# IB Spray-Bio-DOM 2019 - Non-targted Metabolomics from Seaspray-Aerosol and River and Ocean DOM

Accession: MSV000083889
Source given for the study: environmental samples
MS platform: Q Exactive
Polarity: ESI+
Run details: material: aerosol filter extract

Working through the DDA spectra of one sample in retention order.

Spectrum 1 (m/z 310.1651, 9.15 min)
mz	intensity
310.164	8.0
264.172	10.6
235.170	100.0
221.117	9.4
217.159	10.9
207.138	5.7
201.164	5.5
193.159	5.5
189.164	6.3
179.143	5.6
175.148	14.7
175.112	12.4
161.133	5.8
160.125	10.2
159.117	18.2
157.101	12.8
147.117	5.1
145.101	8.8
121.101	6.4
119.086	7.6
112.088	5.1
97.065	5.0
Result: Best ion formula, uncertain: C16H24NO5+.
Peak assignments: m/z 97.065 C6H9O+; m/z 119.086 C9H11+ (loss of C7H13NO5); m/z 145.101 C11H13+ (loss of C5H11NO5); m/z 147.117 C11H15+ (loss of C5H9NO5); m/z 157.101 C12H13+ (loss of C4H11NO5); m/z 159.117 C12H15+ (loss of C4H9NO5); m/z 160.125 C12H16+•; m/z 161.133 C12H17+ (loss of C4H7NO5); m/z 175.112 C12H15O+ (loss of C4H9NO4); m/z 175.148 C13H19+ (loss of C3H5NO5); m/z 179.143 C12H19O+ (loss of C4H5NO4); m/z 189.164 C14H21+ (loss of C2H3NO5); m/z 193.159 C13H21O+ (loss of C3H3NO4); m/z 201.164 C15H21+ (loss of CH3NO5); m/z 207.138 C13H19O2+ (loss of C3H5NO3); m/z 217.159 C15H21O+ (loss of CH3NO4); m/z 221.117 C13H17O3+ (loss of C3H7NO2); m/z 235.170 C15H23O2+ (loss of CHNO3); m/z 310.164 C16H24NO5+ precursor

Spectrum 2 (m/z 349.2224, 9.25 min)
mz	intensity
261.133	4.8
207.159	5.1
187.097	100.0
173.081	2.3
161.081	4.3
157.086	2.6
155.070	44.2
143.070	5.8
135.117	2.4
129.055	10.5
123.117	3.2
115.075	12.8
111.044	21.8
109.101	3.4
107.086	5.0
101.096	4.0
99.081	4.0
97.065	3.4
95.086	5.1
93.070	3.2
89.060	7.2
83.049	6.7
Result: Ion C17H33O7+, likely [M+H]+ of C17H32O7; structure open.
Peak assignments: m/z 83.049 C5H7O+; m/z 89.060 C4H9O2+; m/z 95.086 C7H11+; m/z 107.086 C8H11+; m/z 111.044 C6H7O2+; m/z 115.075 C6H11O2+; m/z 129.055 C6H9O3+; m/z 143.070 C7H11O3+; m/z 155.070 C8H11O3+ (loss of C9H22O4); m/z 161.081 C7H13O4+ (loss of C10H20O3); m/z 187.097 C9H15O4+ (loss of C8H18O3); m/z 207.159 C10H23O4+ (loss of C7H10O3); m/z 261.133 C12H21O6+ (loss of C5H12O)

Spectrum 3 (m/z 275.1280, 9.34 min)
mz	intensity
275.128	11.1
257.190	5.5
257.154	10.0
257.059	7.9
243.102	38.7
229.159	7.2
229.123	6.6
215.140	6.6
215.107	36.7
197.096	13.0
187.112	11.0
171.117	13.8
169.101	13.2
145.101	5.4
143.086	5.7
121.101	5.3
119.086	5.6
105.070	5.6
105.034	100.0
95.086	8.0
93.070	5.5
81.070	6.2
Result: Composition C16H19O4+; not identified further.
Peak assignments: m/z 81.070 C6H9+ (loss of C10H10O4); m/z 93.070 C7H9+ (loss of C9H10O4); m/z 95.086 C7H11+ (loss of C9H8O4); m/z 105.034 C7H5O+ (loss of C9H14O3); m/z 105.070 C8H9+ (loss of C8H10O4); m/z 119.086 C9H11+ (loss of C7H8O4); m/z 143.086 C11H11+ (loss of C5H8O4); m/z 145.101 C11H13+ (loss of C5H6O4); m/z 169.101 C13H13+ (loss of C3H6O4); m/z 171.117 C13H15+ (loss of C3H4O4); m/z 187.112 C13H15O+ (loss of C3H4O3); m/z 197.096 C14H13O+ (loss of C2H6O3); m/z 215.107 C14H15O2+ (loss of C2H4O2); m/z 229.123 C15H17O2+ (loss of CH2O2); m/z 243.102 C15H15O3+ (loss of CH4O); m/z 275.128 C16H19O4+ precursor

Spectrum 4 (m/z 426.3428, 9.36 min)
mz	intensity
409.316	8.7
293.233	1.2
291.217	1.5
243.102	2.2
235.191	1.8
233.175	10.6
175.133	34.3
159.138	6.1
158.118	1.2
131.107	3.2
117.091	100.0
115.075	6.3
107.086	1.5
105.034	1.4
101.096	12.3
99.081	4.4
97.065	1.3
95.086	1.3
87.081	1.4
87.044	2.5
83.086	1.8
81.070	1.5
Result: Ion C21H48NO7+, likely [M+NH4]+ of C21H44O7; structure open. Likely class: Organooxygen compounds.
Peak assignments: m/z 99.081 C6H11O+; m/z 101.096 C6H13O+; m/z 115.075 C6H11O2+; m/z 117.091 C6H13O2+; m/z 159.138 C9H19O2+; m/z 175.133 C9H19O3+; m/z 233.175 C12H25O4+ (loss of C9H23NO3); m/z 409.316 C21H45O7+ (loss of NH3)
Possible structures for C21H44O7 [M+NH4]+ (probability): CC(O)COC(C)COC(C)COC(C)COC(C)COC(C)COC(C)C (in silico) 14%; CC(C)OC(C)COC(C)COC(C)COC(C)COC(C)COC(C)CO 6%; CCCOCC(C)OCC(C)OCC(C)OCC(C)OCC(C)OCC(C)O (in silico) 5%; CCCOC(C)COC(C)COC(C)COC(C)COC(C)COC(C)CO (in silico) 3%; not listed 72%

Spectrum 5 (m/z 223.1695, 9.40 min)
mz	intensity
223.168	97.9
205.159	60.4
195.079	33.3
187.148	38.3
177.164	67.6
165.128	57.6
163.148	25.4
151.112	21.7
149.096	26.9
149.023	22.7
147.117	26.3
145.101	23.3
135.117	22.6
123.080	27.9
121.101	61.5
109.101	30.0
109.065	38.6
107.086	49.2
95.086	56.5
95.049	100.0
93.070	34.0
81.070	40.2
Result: Ion C14H23O2+, likely [M+H]+ of C14H22O2; structure open.
Peak assignments: m/z 81.070 C6H9+ (loss of C8H14O2); m/z 93.070 C7H9+ (loss of C7H14O2); m/z 95.049 C6H7O+ (loss of C8H16O); m/z 95.086 C7H11+ (loss of C7H12O2); m/z 107.086 C8H11+ (loss of C6H12O2); m/z 109.065 C7H9O+ (loss of C7H14O); m/z 109.101 C8H13+ (loss of C6H10O2); m/z 123.080 C8H11O+ (loss of C6H12O); m/z 135.117 C10H15+ (loss of C4H8O2); m/z 145.101 C11H13+ (loss of C3H10O2); m/z 147.117 C11H15+ (loss of C3H8O2); m/z 149.096 C10H13O+ (loss of C4H10O); m/z 151.112 C10H15O+ (loss of C4H8O); m/z 163.148 C12H19+ (loss of C2H4O2); m/z 165.128 C11H17O+ (loss of C3H6O); m/z 177.164 C13H21+ (loss of CH2O2); m/z 187.148 C14H19+ (loss of 2 H2O); m/z 205.159 C14H21O+ (loss of H2O); m/z 223.168 C14H23O2+ precursor

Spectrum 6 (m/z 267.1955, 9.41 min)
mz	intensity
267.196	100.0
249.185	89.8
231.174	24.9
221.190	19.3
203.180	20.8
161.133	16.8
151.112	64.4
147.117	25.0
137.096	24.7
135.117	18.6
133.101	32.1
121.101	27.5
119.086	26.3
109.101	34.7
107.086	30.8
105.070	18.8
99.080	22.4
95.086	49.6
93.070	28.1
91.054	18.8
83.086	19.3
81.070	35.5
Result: Composition C16H27O3+; not identified further.
Peak assignments: m/z 81.070 C6H9+ (loss of C10H18O3); m/z 83.086 C6H11+ (loss of C10H16O3); m/z 91.054 C7H7+ (loss of C9H20O3); m/z 93.070 C7H9+ (loss of C9H18O3); m/z 95.086 C7H11+ (loss of C9H16O3); m/z 99.080 C6H11O+ (loss of C10H16O2); m/z 105.070 C8H9+ (loss of C8H18O3); m/z 107.086 C8H11+ (loss of C8H16O3); m/z 109.101 C8H13+ (loss of C8H14O3); m/z 119.086 C9H11+ (loss of C7H16O3); m/z 133.101 C10H13+ (loss of C6H14O3); m/z 135.117 C10H15+ (loss of C6H12O3); m/z 137.096 C9H13O+ (loss of C7H14O2); m/z 147.117 C11H15+ (loss of C5H12O3); m/z 151.112 C10H15O+ (loss of C6H12O2); m/z 161.133 C12H17+ (loss of C4H10O3); m/z 203.180 C15H23+ (loss of CH2O2 + H2O); m/z 221.190 C15H25O+ (loss of CH2O2); m/z 231.174 C16H23O+ (loss of 2 H2O); m/z 249.185 C16H25O2+ (loss of H2O); m/z 267.196 C16H27O3+ precursor

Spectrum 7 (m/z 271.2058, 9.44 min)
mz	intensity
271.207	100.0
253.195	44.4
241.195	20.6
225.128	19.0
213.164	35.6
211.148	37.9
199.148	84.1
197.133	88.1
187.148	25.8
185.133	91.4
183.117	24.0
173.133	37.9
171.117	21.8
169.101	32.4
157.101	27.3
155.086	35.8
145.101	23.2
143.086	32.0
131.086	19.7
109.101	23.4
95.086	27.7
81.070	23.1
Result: Composition C19H27O+; not identified further.
Peak assignments: m/z 81.070 C6H9+ (loss of C13H18O); m/z 95.086 C7H11+ (loss of C12H16O); m/z 109.101 C8H13+ (loss of C11H14O); m/z 131.086 C10H11+ (loss of C9H16O); m/z 143.086 C11H11+ (loss of C8H16O); m/z 145.101 C11H13+ (loss of C8H14O); m/z 155.086 C12H11+ (loss of C7H16O); m/z 157.101 C12H13+ (loss of C7H14O); m/z 169.101 C13H13+ (loss of C6H14O); m/z 171.117 C13H15+ (loss of C6H12O); m/z 173.133 C13H17+ (loss of C6H10O); m/z 183.117 C14H15+ (loss of C5H12O); m/z 185.133 C14H17+ (loss of C5H10O); m/z 187.148 C14H19+ (loss of C5H8O); m/z 197.133 C15H17+ (loss of C4H10O); m/z 199.148 C15H19+ (loss of C4H8O); m/z 211.148 C16H19+ (loss of C3H8O); m/z 213.164 C16H21+ (loss of C3H6O); m/z 241.195 C18H25+ (loss of CH2O); m/z 253.195 C19H25+ (loss of H2O); m/z 271.207 C19H27O+ precursor

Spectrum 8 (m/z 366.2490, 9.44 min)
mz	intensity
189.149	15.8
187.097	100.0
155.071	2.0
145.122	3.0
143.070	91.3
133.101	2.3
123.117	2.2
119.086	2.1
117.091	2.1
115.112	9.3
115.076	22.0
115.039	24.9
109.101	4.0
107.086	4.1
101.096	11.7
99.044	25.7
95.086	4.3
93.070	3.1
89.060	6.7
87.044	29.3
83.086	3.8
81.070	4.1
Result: Ion C17H36NO7+, likely [M+NH4]+ of C17H32O7; structure open.
Peak assignments: m/z 81.070 C6H9+; m/z 87.044 C4H7O2+; m/z 89.060 C4H9O2+; m/z 95.086 C7H11+; m/z 99.044 C5H7O2+; m/z 101.096 C6H13O+; m/z 107.086 C8H11+; m/z 115.039 C5H7O3+; m/z 115.076 C6H11O2+; m/z 115.112 C7H15O+; m/z 143.070 C7H11O3+; m/z 187.097 C9H15O4+ (loss of C8H21NO3); m/z 189.149 C10H21O3+ (loss of C7H15NO4)

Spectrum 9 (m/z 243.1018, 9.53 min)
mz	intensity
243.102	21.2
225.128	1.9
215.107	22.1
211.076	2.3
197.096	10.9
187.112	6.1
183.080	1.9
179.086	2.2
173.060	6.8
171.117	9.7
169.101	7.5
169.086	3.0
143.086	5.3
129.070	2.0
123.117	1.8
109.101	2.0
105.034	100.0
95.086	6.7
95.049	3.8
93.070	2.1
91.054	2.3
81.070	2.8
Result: Composition C15H15O3+; not identified further.
Peak assignments: m/z 95.086 C7H11+ (loss of C8H4O3); m/z 105.034 C7H5O+ (loss of C8H10O2); m/z 143.086 C11H11+ (loss of C4H4O3); m/z 169.101 C13H13+ (loss of C2H2O3); m/z 171.117 C13H15+ (loss of C2O3); m/z 173.060 C11H9O2+ (loss of C4H6O); m/z 187.112 C13H15O+ (loss of C2O2); m/z 197.096 C14H13O+ (loss of CH2O2); m/z 215.107 C14H15O2+ (loss of CO); m/z 243.102 C15H15O3+ precursor

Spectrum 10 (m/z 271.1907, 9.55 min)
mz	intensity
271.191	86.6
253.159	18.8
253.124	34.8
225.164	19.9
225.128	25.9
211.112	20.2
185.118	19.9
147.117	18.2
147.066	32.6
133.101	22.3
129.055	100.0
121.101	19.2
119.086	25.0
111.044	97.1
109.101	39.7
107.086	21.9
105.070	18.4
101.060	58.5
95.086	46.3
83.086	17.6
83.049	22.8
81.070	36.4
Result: Composition C15H27O4+; not identified further.
Peak assignments: m/z 81.070 C6H9+ (loss of C9H18O4); m/z 83.049 C5H7O+ (loss of C10H20O3); m/z 83.086 C6H11+ (loss of C9H16O4); m/z 95.086 C7H11+ (loss of C8H16O4); m/z 101.060 C5H9O2+ (loss of C10H18O2); m/z 105.070 C8H9+ (loss of C7H18O4); m/z 107.086 C8H11+ (loss of C7H16O4); m/z 109.101 C8H13+ (loss of C7H14O4); m/z 111.044 C6H7O2+ (loss of C9H20O2); m/z 119.086 C9H11+ (loss of C6H16O4); m/z 129.055 C6H9O3+ (loss of C9H18O); m/z 133.101 C10H13+ (loss of C5H14O4); m/z 147.066 C6H11O4+ (loss of C9H16); m/z 147.117 C11H15+ (loss of C4H12O4); m/z 185.118 C10H17O3+ (loss of C5H10O); m/z 271.191 C15H27O4+ precursor

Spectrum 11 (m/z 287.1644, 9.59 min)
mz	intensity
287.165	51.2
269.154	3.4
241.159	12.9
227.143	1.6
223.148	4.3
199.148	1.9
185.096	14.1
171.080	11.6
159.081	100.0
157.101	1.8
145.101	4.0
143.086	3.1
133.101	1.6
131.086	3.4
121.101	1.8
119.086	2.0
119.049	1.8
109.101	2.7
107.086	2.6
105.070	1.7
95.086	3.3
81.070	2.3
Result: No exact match. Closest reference: 1,4a-dimethyl-9-oxo-7-propan-2-yl-3,4,10,10a-tetrahydro-2H-phenanthrene-1-carboxylic acid, CC(C)c1ccc2c(c1)C(=O)CC1C(C)(C(=O)O)CCCC21C ([M+H]+ 315.1955), shifted by -28.0313 (-C2H4). So [M+H]+ of C18H22O3. The link is tentative.
Peak assignments: m/z 107.086 C8H11+ (loss of C10H12O3); m/z 119.049 C8H7O+ (loss of C10H16O2); m/z 119.086 C9H11+ (loss of C9H12O3); m/z 131.086 C10H11+ (loss of C8H12O3); m/z 145.101 C11H13+ (loss of C7H10O3); m/z 159.081 C11H11O+ (loss of C7H12O2); m/z 171.080 C12H11O+ (loss of C6H12O2); m/z 185.096 C13H13O+ (loss of C5H10O2); m/z 199.148 C15H19+ (loss of C3H4O3); m/z 223.148 C17H19+ (loss of CH2O2 + H2O); m/z 227.143 C16H19O+ (loss of C2H4O2); m/z 241.159 C17H21O+ (loss of CH2O2); m/z 287.165 C18H23O3+ precursor

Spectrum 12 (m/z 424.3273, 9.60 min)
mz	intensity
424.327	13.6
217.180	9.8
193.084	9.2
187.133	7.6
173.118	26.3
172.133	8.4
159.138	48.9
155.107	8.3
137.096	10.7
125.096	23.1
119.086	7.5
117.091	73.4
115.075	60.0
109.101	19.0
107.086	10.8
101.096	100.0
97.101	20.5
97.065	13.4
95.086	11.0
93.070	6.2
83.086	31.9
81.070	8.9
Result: Ion C21H46NO7+, likely [M+NH4]+ of C21H42O7; structure open.
Peak assignments: m/z 81.070 C6H9+; m/z 83.086 C6H11+; m/z 93.070 C7H9+; m/z 95.086 C7H11+; m/z 97.065 C6H9O+; m/z 97.101 C7H13+; m/z 101.096 C6H13O+; m/z 107.086 C8H11+; m/z 109.101 C8H13+; m/z 115.075 C6H11O2+; m/z 117.091 C6H13O2+; m/z 119.086 C9H11+; m/z 125.096 C8H13O+; m/z 137.096 C9H13O+; m/z 155.107 C9H15O2+; m/z 159.138 C9H19O2+; m/z 172.133 C9H18NO2+; m/z 173.118 C9H17O3+; m/z 187.133 C10H19O3+; m/z 217.180 C12H25O3+; m/z 424.327 C21H46NO7+ precursor
